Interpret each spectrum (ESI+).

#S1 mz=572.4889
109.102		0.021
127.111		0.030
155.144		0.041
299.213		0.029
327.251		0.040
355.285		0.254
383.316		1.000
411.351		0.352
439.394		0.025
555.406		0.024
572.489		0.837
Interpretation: [M+NH4]+ of TG 30:0, C33H62O6 (rule-based lipid annotation). It comes off at 0.1 min.
Peak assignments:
m/z 155.144 C10H19O+
m/z 327.251 C19H35O4+
m/z 355.285 C21H39O4+
m/z 383.316 C23H43O4+
m/z 572.489 C33H66NO6+ (precursor)

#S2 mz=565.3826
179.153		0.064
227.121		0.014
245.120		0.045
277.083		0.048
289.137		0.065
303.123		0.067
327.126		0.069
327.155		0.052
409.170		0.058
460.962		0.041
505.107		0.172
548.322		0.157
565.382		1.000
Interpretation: Unknown. It comes off at 0.5 min.

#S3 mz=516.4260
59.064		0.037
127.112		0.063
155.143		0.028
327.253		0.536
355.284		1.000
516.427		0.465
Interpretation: Ion C29H58NO6+, likely [M+NH4]+ of C29H54O6; structure open. Likely class: Glycerolipids. It comes off at 1.0 min.
Peak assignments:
m/z 127.112 C8H15O+
m/z 327.253 C19H35O4+
m/z 355.284 C21H39O4+
m/z 516.427 C29H58NO6+ (precursor)

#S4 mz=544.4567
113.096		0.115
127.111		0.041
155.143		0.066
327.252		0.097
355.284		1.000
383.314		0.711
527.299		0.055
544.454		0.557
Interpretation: Ion C31H62NO6+, likely [M+NH4]+ of C31H58O6; structure open. Likely class: Glycerolipids. It comes off at 1.4 min.
Peak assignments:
m/z 113.096 C7H13O+
m/z 127.111 C8H15O+
m/z 155.143 C10H19O+
m/z 327.252 C19H35O4+
m/z 355.284 C21H39O4+
m/z 383.314 C23H43O4+
m/z 544.454 C31H62NO6+ (precursor)

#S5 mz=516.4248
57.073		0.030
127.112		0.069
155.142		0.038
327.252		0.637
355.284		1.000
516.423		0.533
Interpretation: Ion C29H58NO6+, likely [M+NH4]+ of C29H54O6; structure open. Likely class: Glycerolipids. It comes off at 1.5 min.
Peak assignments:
m/z 127.112 C8H15O+
m/z 327.252 C19H35O4+
m/z 355.284 C21H39O4+
m/z 516.423 C29H58NO6+ (precursor)

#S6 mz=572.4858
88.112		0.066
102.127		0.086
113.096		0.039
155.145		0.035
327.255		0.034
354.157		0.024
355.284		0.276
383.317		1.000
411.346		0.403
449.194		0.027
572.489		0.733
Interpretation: [M+NH4]+ of TG 30:0, C33H62O6 (rule-based lipid annotation). It comes off at 1.6 min.
Peak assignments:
m/z 88.112 C5H14N+
m/z 102.127 C6H16N+
m/z 355.284 C21H39O4+
m/z 383.317 C23H43O4+
m/z 411.346 C25H47O4+
m/z 572.489 C33H66NO6+ (precursor)

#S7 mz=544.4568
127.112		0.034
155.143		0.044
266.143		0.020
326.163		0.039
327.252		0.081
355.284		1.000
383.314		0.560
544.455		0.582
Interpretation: Ion C31H62NO6+, likely [M+NH4]+ of C31H58O6; structure open. Likely class: Glycerolipids. It comes off at 3.0 min.
Peak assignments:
m/z 155.143 C10H19O+
m/z 327.252 C19H35O4+
m/z 355.284 C21H39O4+
m/z 383.314 C23H43O4+
m/z 544.455 C31H62NO6+ (precursor)

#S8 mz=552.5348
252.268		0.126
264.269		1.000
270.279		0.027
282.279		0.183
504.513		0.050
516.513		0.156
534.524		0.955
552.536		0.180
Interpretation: Fragments are those of a ceramide. Mass fits Cer 18:1;O2/17:0, C35H69NO3, as [M+H]+. It comes off at 7.1 min.
Peak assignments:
m/z 252.268 C17H34N+
m/z 264.269 C18H34N+
m/z 282.279 C18H36NO+
m/z 504.513 C34H66NO+ (loss of CH4O2)
m/z 516.513 C35H66NO+ (loss of 2 H2O)
m/z 534.524 C35H68NO2+ (loss of H2O)
m/z 552.536 C35H70NO3+ (precursor)

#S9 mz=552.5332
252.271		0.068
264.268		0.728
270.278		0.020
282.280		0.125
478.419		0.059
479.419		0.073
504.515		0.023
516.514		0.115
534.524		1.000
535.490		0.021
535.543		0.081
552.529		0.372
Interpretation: Head-group and chain ions give ceramide: Cer 18:1;O2/17:0, C35H69NO3, [M+H]+. It comes off at 8.2 min.
Peak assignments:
m/z 264.268 C18H34N+
m/z 282.280 C18H36NO+
m/z 516.514 C35H66NO+ (loss of 2 H2O)
m/z 534.524 C35H68NO2+ (loss of H2O)
m/z 552.529 C35H70NO3+ (precursor)

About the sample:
Species: Homo sapiens
Clinical group: proliferative diabetic retinopathy
Method: positive mode
Material: vitreous body
Project: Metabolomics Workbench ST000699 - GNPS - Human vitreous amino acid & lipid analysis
